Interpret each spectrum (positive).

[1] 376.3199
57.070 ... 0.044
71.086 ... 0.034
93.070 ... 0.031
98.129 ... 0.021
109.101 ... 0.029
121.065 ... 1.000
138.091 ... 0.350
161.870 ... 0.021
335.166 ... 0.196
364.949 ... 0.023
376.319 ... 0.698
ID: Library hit: c1cc(CCNC(=O)CCCCCCCCCCCCCCC)ccc1O; C24H41NO2; [M+H]+. The spectrum does not place double bonds or branches. RT 479 s.
Fragment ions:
376.319 C24H42NO2+ precursor
138.091 C8H12NO+
121.065 C8H9O+
71.086 C5H11+
57.070 C4H9+

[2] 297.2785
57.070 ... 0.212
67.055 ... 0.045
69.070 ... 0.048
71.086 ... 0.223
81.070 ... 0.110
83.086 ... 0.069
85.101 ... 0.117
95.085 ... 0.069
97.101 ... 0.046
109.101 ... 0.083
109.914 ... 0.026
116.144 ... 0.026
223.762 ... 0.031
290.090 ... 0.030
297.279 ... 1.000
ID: The ion is C19H37O2+. Estimated probability 1.00. RT 515 s.
Fragment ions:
297.279 C19H37O2+ precursor
109.101 C8H13+ (loss of C11H24O2)
97.101 C7H13+
95.085 C7H11+
85.101 C6H13+
83.086 C6H11+
81.070 C6H9+
71.086 C5H11+
69.070 C5H9+
67.055 C5H7+
57.070 C4H9+

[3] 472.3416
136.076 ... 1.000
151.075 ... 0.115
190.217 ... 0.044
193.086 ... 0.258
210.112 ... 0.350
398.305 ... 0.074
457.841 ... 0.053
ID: The ion is C29H46NO4+. Estimated probability 1.00. RT 476 s.
Fragment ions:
398.305 C26H40NO2+ (loss of C3H6O2)
210.112 C11H16NO3+
193.086 C11H13O3+
151.075 C9H11O2+
136.076 C8H10NO+

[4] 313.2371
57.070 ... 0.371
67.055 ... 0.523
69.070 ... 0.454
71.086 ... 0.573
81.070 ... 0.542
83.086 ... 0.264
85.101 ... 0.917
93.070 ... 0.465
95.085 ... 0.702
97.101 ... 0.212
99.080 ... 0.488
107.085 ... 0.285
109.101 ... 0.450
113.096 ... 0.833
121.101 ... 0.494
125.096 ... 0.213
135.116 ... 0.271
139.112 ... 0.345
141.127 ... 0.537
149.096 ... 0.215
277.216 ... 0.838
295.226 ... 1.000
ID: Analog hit: FA 18:1;O2 | [M+H-H2O]+ | delta +15.9949 | +O. 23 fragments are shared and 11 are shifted. That gives C18H33O4+. Most simply an extra oxygen (hydroxylated or oxidized form), position undetermined. Treat the relationship as a lead only. RT 359 s.
Fragment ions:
295.226 C18H31O3+ (loss of H2O)
277.216 C18H29O2+ (loss of 2 H2O)
149.096 C10H13O+ (loss of C8H20O3)
139.112 C9H15O+ (loss of C9H18O3)
135.116 C10H15+ (loss of C8H18O4)
125.096 C8H13O+ (loss of C10H20O3)
121.101 C9H13+ (loss of C9H20O4)
113.096 C7H13O+
109.101 C8H13+
107.085 C8H11+
99.080 C6H11O+
97.101 C7H13+
95.085 C7H11+
93.070 C7H9+
85.101 C6H13+
83.086 C6H11+
81.070 C6H9+
71.086 C5H11+
69.070 C5H9+
67.055 C5H7+
57.070 C4H9+

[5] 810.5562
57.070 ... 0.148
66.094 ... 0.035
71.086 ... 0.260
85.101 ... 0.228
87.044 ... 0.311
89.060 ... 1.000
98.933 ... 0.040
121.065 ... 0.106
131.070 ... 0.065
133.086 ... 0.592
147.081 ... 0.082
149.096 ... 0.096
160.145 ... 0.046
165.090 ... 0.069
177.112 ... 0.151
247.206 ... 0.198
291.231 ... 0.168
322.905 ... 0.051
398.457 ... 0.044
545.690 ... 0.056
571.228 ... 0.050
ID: C41H80NO14+; most likely C41H76O14 as [M+NH4]+. No structure assigned. Estimated probability 0.93. RT 408 s.
Fragment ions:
291.231 C19H31O2+
247.206 C17H27O+
177.112 C8H17O4+
165.090 C10H13O2+
149.096 C10H13O+
147.081 C10H11O+
133.086 C6H13O3+
131.070 C6H11O3+
121.065 C8H9O+
89.060 C4H9O2+
87.044 C4H7O2+
85.101 C6H13+
71.086 C5H11+
57.070 C4H9+
Structure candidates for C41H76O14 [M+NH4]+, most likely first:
CCCCCCCCCc1ccc(OCCOCCOCCOCCOCCOCCOCCOCCOCCOCCOCCOCCOCCO)cc1 (0.46)
CCCCCCC(C)(C)c1ccc(OCCOCCOCCOCCOCCOCCOCCOCCOCCOCCOCCOCCOCCO)cc1 (0.07)
CCC(C)CCC(CC)c1ccc(OCCOCCOCCOCCOCCOCCOCCOCCOCCOCCOCCOCCOCCO)cc1 (0.05)
CCCCCC(C)(CC)c1ccc(OCCOCCOCCOCCOCCOCCOCCOCCOCCOCCOCCOCCOCCO)cc1 (0.04)
other (0.38)

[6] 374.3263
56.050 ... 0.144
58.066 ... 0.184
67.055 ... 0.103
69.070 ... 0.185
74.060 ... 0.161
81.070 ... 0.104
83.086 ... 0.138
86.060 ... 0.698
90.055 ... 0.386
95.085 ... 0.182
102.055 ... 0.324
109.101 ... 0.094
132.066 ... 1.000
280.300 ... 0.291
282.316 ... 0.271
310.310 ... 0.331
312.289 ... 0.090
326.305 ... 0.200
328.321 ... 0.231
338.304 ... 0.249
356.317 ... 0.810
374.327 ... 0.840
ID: C21H44NO4+; most likely C21H43NO4 as [M+H]+. No structure assigned. Estimated probability 0.98. RT 375 s.
Fragment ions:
374.327 C21H44NO4+ precursor
356.317 C21H42NO3+ (loss of H2O)
328.321 C20H42NO2+ (loss of CH2O2)
326.305 C20H40NO2+ (loss of CH4O2)
312.289 C19H38NO2+ (loss of C2H6O2)
310.310 C20H40NO+ (loss of CH2O2 + H2O)
282.316 C19H40N+ (loss of C2H4O4)
280.300 C19H38N+ (loss of C2H6O4)
132.066 C5H10NO3+
109.101 C8H13+
102.055 C4H8NO2+
95.085 C7H11+
90.055 C3H8NO2+
86.060 C4H8NO+
83.086 C6H11+
81.070 C6H9+
74.060 C3H8NO+
69.070 C5H9+
67.055 C5H7+
58.066 C3H8N+
56.050 C3H6N+
Structure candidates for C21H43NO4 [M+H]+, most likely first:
CCCCCCCCCCCCCCCC(O)C(CO)NC(C)C(=O)O (in silico) (0.20)
other (0.80)

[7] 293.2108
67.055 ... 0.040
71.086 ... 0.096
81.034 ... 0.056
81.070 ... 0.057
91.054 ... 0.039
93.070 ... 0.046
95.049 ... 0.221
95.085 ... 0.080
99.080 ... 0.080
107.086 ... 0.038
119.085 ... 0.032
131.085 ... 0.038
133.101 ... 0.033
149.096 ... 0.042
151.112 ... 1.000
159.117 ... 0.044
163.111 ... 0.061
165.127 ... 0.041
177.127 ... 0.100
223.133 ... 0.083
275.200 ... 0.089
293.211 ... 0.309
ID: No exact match. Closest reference: FA 18:3;O ([M+H]+ 295.2268), shifted by -2.0157 (-H2). (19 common, 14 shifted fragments) That gives C18H28O3 ([M+H]+). The link is tentative. RT 418 s.
Fragment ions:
293.211 C18H29O3+ precursor
275.200 C18H27O2+ (loss of H2O)
177.127 C12H17O+ (loss of C6H12O2)
165.127 C11H17O+ (loss of C7H12O2)
163.111 C11H15O+ (loss of C7H14O2)
159.117 C12H15+ (loss of C6H14O3)
151.112 C10H15O+ (loss of C8H14O2)
149.096 C10H13O+ (loss of C8H16O2)
133.101 C10H13+ (loss of C8H16O3)
131.085 C10H11+ (loss of C8H18O3)
119.085 C9H11+ (loss of C9H18O3)
107.086 C8H11+ (loss of C10H18O3)
99.080 C6H11O+ (loss of C12H18O2)
95.085 C7H11+ (loss of C11H18O3)
95.049 C6H7O+ (loss of C12H22O2)
93.070 C7H9+
91.054 C7H7+
81.070 C6H9+
81.034 C5H5O+
71.086 C5H11+
67.055 C5H7+

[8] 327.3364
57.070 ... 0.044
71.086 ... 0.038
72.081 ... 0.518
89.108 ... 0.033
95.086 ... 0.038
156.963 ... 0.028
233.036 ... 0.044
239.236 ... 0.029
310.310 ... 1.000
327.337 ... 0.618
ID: palmitoylputrescine, C20H42N2O, [M+H]+, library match (level 2). SMILES CCCCCCCCCCCCCCCC(=O)NCCCCN Branching and double-bond position are not determined by this spectrum. RT 377 s.
Fragment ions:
327.337 C20H43N2O+ precursor
310.310 C20H40NO+ (loss of NH3)
239.236 C16H31O+ (loss of C4H12N2)
95.086 C7H11+
89.108 C4H13N2+
72.081 C4H10N+
71.086 C5H11+

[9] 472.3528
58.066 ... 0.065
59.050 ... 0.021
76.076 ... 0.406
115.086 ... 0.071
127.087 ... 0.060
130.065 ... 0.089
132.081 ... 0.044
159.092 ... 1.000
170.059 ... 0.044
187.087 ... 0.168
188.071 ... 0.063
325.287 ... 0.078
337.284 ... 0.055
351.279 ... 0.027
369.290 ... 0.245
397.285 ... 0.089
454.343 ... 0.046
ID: C28H46N3O3+; most likely C28H45N3O3 as [M+H]+. No structure assigned. Class: Carboxylic acids and derivatives. Estimated probability 0.99. RT 423 s.
Fragment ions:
454.343 C28H44N3O2+ (loss of H2O)
397.285 C25H37N2O2+ (loss of C3H9NO)
369.290 C24H37N2O+ (loss of C4H9NO2)
337.284 C20H37N2O2+ (loss of C8H9NO)
188.071 C11H10NO2+
187.087 C11H11N2O+
170.059 C11H8NO+
159.092 C10H11N2+
132.081 C9H10N+
130.065 C9H8N+
127.087 C6H11N2O+
115.086 C5H11N2O+
76.076 C3H10NO+
58.066 C3H8N+

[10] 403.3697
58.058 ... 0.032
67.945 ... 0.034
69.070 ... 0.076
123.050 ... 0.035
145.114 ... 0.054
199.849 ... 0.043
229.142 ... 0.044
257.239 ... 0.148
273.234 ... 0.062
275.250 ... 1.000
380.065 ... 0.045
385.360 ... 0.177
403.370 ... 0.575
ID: The ion is C24H52O2P+. Estimated probability 0.99. RT 519 s.

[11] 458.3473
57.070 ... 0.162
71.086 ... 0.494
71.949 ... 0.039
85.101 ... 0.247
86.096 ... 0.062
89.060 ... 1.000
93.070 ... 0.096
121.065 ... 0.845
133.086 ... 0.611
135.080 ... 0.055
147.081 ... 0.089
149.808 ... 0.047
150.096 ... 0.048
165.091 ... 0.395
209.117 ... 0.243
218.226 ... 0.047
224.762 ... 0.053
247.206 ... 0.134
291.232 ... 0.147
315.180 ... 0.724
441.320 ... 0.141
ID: The ion is C25H48NO6+. Class: Benzene and substituted derivatives. Estimated probability 1.00. RT 418 s.
Fragment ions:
441.320 C25H45O6+ (loss of NH3)
315.180 C16H27O6+ (loss of C9H21N)
247.206 C17H27O+
209.117 C12H17O3+
165.091 C10H13O2+
147.081 C10H11O+
135.080 C9H11O+
121.065 C8H9O+
93.070 C7H9+
85.101 C6H13+
71.086 C5H11+
57.070 C4H9+

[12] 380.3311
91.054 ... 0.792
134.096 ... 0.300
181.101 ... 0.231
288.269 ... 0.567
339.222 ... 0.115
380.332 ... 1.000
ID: The ion is C27H42N+. Class: Benzene and substituted derivatives. Estimated probability 1.00. RT 427 s.
Fragment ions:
380.332 C27H42N+ precursor
288.269 C20H34N+ (loss of C7H8)
181.101 C14H13+ (loss of C13H29N)
134.096 C9H12N+
91.054 C7H7+

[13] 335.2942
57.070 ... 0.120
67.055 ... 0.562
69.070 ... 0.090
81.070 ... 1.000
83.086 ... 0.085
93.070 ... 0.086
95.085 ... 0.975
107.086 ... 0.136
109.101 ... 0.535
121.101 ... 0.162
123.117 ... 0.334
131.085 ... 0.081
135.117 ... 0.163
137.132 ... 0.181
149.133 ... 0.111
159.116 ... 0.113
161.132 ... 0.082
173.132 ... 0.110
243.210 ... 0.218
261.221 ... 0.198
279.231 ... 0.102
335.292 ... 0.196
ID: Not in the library, but it fragments like FA 18:3 ethyl ester offset by +28.0313 = +C2H4. 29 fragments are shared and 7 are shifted. That gives C22H38O2 ([M+H]+). Probably C2H4 more (chain two carbons longer, or two methyls); the site is not known. RT 495 s.
Fragment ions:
335.292 C22H39O2+ precursor
261.221 C18H29O+ (loss of C4H10O)
173.132 C13H17+ (loss of C9H22O2)
161.132 C12H17+ (loss of C10H22O2)
159.116 C12H15+ (loss of C10H24O2)
149.133 C11H17+ (loss of C11H22O2)
137.132 C10H17+ (loss of C12H22O2)
135.117 C10H15+
131.085 C10H11+
123.117 C9H15+
121.101 C9H13+
109.101 C8H13+
107.086 C8H11+
95.085 C7H11+
93.070 C7H9+
83.086 C6H11+
81.070 C6H9+
69.070 C5H9+
67.055 C5H7+
57.070 C4H9+

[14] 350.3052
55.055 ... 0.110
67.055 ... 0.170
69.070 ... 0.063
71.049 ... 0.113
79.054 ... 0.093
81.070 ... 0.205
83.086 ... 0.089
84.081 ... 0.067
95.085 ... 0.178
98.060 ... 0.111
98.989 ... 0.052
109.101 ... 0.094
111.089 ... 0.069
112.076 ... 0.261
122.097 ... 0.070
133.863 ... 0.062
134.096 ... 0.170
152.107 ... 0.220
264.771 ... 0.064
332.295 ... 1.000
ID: The ion is C22H40NO2+. Estimated probability 0.97. RT 364 s.
Fragment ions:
332.295 C22H38NO+ (loss of H2O)
152.107 C9H14NO+ (loss of C13H26O)
134.096 C9H12N+
122.097 C8H12N+
112.076 C6H10NO+
109.101 C8H13+
98.060 C5H8NO+
95.085 C7H11+
84.081 C5H10N+
83.086 C6H11+
81.070 C6H9+
79.054 C6H7+
71.049 C4H7O+
69.070 C5H9+
67.055 C5H7+
55.055 C4H7+

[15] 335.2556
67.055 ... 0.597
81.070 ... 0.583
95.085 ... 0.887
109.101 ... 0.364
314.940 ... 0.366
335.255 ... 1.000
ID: The ion is C19H36NaO3+. Class: Fatty Acyls. This ion alone may not settle the call. Estimated probability 0.97. RT 455 s.
Fragment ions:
335.255 C19H36NaO3+ precursor
109.101 C8H13+
95.085 C7H11+
81.070 C6H9+
67.055 C5H7+

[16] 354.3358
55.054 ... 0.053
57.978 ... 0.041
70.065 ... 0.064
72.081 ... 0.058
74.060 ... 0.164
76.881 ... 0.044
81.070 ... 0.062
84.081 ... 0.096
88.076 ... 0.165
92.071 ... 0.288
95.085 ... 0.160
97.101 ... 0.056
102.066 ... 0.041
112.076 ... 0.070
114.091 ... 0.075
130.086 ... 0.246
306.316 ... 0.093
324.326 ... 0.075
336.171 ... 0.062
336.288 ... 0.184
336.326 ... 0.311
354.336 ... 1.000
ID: Formula C22H43NO2 ([M+H]+), rings plus double bonds: 2. No structure assigned. RT 398 s.
Fragment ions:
354.336 C22H44NO2+ precursor
336.326 C22H42NO+ (loss of H2O)
324.326 C21H42NO+ (loss of CH2O)
306.316 C21H40N+ (loss of CH4O2)
130.086 C6H12NO2+
114.091 C6H12NO+
112.076 C6H10NO+
97.101 C7H13+
95.085 C7H11+
92.071 C3H10NO2+
88.076 C4H10NO+
84.081 C5H10N+
81.070 C6H9+
74.060 C3H8NO+
72.081 C4H10N+
70.065 C4H8N+
55.054 C4H7+

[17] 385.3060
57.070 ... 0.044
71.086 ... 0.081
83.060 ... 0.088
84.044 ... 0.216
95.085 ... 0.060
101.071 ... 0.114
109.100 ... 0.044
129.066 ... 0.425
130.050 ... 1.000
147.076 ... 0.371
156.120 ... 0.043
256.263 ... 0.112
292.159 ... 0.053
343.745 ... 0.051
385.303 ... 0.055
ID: Gln-C16:0, C21H40N2O4, [M+H]+, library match (level 2). SMILES C(CCC)CCCCCCCCCCCC(=O)NC(CCC(N)=O)C(=O)O Chain isomers are possible. RT 404 s.
Fragment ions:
385.303 C21H41N2O4+ precursor
256.263 C16H34NO+ (loss of C5H7NO3)
147.076 C5H11N2O3+
130.050 C5H8NO3+
129.066 C5H9N2O2+
109.100 C8H13+
101.071 C4H9N2O+
95.085 C7H11+
84.044 C4H6NO+
83.060 C4H7N2+

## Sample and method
Source given for the study: environmental samples
Mass spectrometer: Q Exactive
Study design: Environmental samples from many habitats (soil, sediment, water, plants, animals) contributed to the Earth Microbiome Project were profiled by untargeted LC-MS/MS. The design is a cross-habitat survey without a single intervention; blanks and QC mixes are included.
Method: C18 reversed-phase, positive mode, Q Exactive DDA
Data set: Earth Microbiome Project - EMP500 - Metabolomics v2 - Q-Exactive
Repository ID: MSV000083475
